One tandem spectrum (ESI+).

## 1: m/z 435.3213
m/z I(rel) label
128.071 100 C6H10NO2+
365.316 34 C22H41N2O2+ loss of C3H2O2
347.306 16 C22H39N2O+ loss of C3H4O3
123.092 14 C7H11N2+
376.285 13 C23H38NO3+ loss of C2H5NO
141.102 12 C7H13N2O+
187.108 8 C8H15N2O3+
170.081 8 C8H12NO3+
112.076 8 C6H10NO+
124.076 6 C7H10NO+
Annotation: Ion formula probably C25H43N2O4+. It comes off at 5.6 min.

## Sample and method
Source: Streptomyces sp.
Acquired on: Q Exactive
Medium: ISP-2 agar
Method: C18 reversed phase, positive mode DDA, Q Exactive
Time: 14 days
Material: culture extract
Extract: methanol
Study: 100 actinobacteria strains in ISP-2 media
